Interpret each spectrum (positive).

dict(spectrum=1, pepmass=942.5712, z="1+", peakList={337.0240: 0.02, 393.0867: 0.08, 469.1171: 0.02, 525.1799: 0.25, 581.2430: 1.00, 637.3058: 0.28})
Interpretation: No annotation. RT = 22.9 min

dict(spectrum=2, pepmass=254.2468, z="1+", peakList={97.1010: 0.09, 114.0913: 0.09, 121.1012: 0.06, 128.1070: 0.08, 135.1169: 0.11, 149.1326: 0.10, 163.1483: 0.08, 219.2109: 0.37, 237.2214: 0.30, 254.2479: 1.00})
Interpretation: Likely formula C16H31NO ([M+H]+, ion C16H32NO+). RT = 21.4 min.
Peak assignments: 97.1010 C7H13+ (loss of C9H19NO); 114.0913 C6H12NO+ (loss of C10H20); 121.1012 C9H13+ (loss of C7H19NO); 128.1070 C7H14NO+ (loss of C9H18); 135.1169 C10H15+ (loss of C6H17NO); 219.2109 C16H27+ (loss of H2O + NH3); 237.2214 C16H29O+ (loss of NH3); 254.2479 C16H32NO+ (precursor)

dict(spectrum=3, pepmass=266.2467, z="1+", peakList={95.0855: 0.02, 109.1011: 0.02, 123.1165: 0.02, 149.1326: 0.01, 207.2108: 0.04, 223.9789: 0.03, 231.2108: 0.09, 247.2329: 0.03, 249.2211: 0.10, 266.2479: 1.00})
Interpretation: Composition C17H32NO+; not identified further. RT = 21.0 min.
Peak assignments: 95.0855 C7H11+ (loss of C10H21NO); 109.1011 C8H13+ (loss of C9H19NO); 123.1165 C9H15+ (loss of C8H17NO); 149.1326 C11H17+ (loss of C6H15NO); 207.2108 C15H27+ (loss of C2H5NO); 231.2108 C17H27+ (loss of H2O + NH3); 249.2211 C17H29O+ (loss of NH3); 266.2479 C17H32NO+ (precursor)

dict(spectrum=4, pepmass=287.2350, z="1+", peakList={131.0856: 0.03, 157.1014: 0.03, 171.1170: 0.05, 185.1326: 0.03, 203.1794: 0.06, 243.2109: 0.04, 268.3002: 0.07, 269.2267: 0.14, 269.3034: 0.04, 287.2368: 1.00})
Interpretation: Composition C20H31O+; not identified further. RT = 21.5 min.
Peak assignments: 131.0856 C10H11+ (loss of C10H20O); 157.1014 C12H13+ (loss of C8H18O); 171.1170 C13H15+ (loss of C7H16O); 185.1326 C14H17+ (loss of C6H14O); 203.1794 C15H23+ (loss of C5H8O); 243.2109 C18H27+ (loss of C2H4O); 269.2267 C20H29+ (loss of H2O); 287.2368 C20H31O+ (precursor)

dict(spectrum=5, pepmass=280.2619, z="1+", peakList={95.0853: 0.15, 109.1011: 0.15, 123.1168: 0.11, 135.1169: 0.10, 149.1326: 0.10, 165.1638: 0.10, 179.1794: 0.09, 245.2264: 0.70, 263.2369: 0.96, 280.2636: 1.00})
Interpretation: Composition C18H34NO+; not identified further. RT = 21.3 min.
Peak assignments: 95.0853 C7H11+ (loss of C11H23NO); 109.1011 C8H13+ (loss of C10H21NO); 123.1168 C9H15+ (loss of C9H19NO); 135.1169 C10H15+ (loss of C8H19NO); 149.1326 C11H17+ (loss of C7H17NO); 165.1638 C12H21+ (loss of C6H13NO); 179.1794 C13H23+ (loss of C5H11NO); 245.2264 C18H29+ (loss of H2O + NH3); 263.2369 C18H31O+ (loss of NH3); 280.2636 C18H34NO+ (precursor)

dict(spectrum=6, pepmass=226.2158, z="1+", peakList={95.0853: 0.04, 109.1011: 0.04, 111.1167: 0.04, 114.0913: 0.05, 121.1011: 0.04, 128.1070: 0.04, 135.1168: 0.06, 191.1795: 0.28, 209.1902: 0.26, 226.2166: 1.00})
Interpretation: Composition C14H28NO+; not identified further. Class: Fatty Acyls. RT = 22.0 min.
Peak assignments: 95.0853 C7H11+ (loss of C7H17NO); 109.1011 C8H13+ (loss of C6H15NO); 111.1167 C8H15+ (loss of C6H13NO); 114.0913 C6H12NO+ (loss of C8H16); 121.1011 C9H13+ (loss of C5H15NO); 128.1070 C7H14NO+ (loss of C7H14); 191.1795 C14H23+ (loss of H2O + NH3); 209.1902 C14H25O+ (loss of NH3); 226.2166 C14H28NO+ (precursor)

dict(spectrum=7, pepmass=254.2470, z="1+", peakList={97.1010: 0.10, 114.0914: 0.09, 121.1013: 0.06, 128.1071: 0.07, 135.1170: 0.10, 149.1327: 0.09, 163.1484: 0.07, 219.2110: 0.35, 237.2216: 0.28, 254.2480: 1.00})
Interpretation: Likely formula C16H31NO ([M+H]+, ion C16H32NO+). Class: Fatty Acyls. RT = 22.5 min.
Peak assignments: 97.1010 C7H13+ (loss of C9H19NO); 114.0914 C6H12NO+ (loss of C10H20); 121.1013 C9H13+ (loss of C7H19NO); 128.1071 C7H14NO+ (loss of C9H18); 135.1170 C10H15+ (loss of C6H17NO); 219.2110 C16H27+ (loss of H2O + NH3); 237.2216 C16H29O+ (loss of NH3); 254.2480 C16H32NO+ (precursor)

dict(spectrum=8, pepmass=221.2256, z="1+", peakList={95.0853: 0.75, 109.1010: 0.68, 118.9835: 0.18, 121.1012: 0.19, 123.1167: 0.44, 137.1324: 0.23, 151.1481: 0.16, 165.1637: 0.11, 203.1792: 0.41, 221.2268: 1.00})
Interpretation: Composition C16H29+; not identified further. RT = 21.7 min.
Peak assignments: 95.0853 C7H11+ (loss of C9H18); 109.1010 C8H13+ (loss of C8H16); 121.1012 C9H13+ (loss of C7H16); 123.1167 C9H15+ (loss of C7H14); 137.1324 C10H17+ (loss of C6H12); 151.1481 C11H19+ (loss of C5H10); 165.1637 C12H21+ (loss of C4H8); 221.2268 C16H29+ (precursor)

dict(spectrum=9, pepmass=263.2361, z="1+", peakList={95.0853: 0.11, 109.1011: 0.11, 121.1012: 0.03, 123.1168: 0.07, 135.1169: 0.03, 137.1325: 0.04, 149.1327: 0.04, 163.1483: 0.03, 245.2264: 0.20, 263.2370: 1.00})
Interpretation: Composition C18H31O+; not identified further. Class: Fatty Acyls. RT = 22.3 min.
Peak assignments: 95.0853 C7H11+ (loss of C11H20O); 109.1011 C8H13+ (loss of C10H18O); 121.1012 C9H13+ (loss of C9H18O); 123.1168 C9H15+ (loss of C9H16O); 135.1169 C10H15+ (loss of C8H16O); 137.1325 C10H17+ (loss of C8H14O); 149.1327 C11H17+ (loss of C7H14O); 163.1483 C12H19+ (loss of C6H12O); 245.2264 C18H29+ (loss of H2O); 263.2370 C18H31O+ (precursor)

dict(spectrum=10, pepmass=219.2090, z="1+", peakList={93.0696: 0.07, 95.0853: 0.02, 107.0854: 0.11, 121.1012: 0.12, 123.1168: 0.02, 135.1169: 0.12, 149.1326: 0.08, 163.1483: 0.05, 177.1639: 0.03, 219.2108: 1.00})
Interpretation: Composition C16H27+; not identified further. RT = 21.5 min.
Peak assignments: 93.0696 C7H9+ (loss of C9H18); 95.0853 C7H11+ (loss of C9H16); 107.0854 C8H11+ (loss of C8H16); 121.1012 C9H13+ (loss of C7H14); 123.1168 C9H15+ (loss of C7H12); 135.1169 C10H15+ (loss of C6H12); 149.1326 C11H17+ (loss of C5H10); 163.1483 C12H19+ (loss of C4H8); 177.1639 C13H21+ (loss of C3H6); 219.2108 C16H27+ (precursor)

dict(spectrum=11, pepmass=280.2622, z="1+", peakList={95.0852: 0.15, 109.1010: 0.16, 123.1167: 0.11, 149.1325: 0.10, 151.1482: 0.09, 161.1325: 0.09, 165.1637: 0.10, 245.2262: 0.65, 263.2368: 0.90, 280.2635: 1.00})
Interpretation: Composition C18H34NO+; not identified further. RT = 22.4 min.
Peak assignments: 95.0852 C7H11+ (loss of C11H23NO); 109.1010 C8H13+ (loss of C10H21NO); 123.1167 C9H15+ (loss of C9H19NO); 149.1325 C11H17+ (loss of C7H17NO); 151.1482 C11H19+ (loss of C7H15NO); 165.1637 C12H21+ (loss of C6H13NO); 245.2262 C18H29+ (loss of H2O + NH3); 263.2368 C18H31O+ (loss of NH3); 280.2635 C18H34NO+ (precursor)

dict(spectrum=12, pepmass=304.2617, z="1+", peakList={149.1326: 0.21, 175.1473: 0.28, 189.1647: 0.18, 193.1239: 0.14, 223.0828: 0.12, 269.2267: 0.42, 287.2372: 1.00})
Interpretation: Composition C20H34NO+; not identified further. RT = 22.1 min.
Peak assignments: 149.1326 C11H17+ (loss of C9H17NO); 175.1473 C13H19+ (loss of C7H15NO); 189.1647 C14H21+ (loss of C6H13NO); 269.2267 C20H29+ (loss of H2O + NH3); 287.2372 C20H31O+ (loss of NH3)

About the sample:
Organism or sample type: Homo sapiens
MS platform: LTQ Orbitrap Velos
Study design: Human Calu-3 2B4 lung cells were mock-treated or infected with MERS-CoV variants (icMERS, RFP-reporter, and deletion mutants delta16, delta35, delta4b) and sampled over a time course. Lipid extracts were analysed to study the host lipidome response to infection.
Treatment: MERS-CoV expressing RFP infection
Time: 18 hours
Material: Calu-3 2B4 cells
Method: lipidomics, positive mode
Project: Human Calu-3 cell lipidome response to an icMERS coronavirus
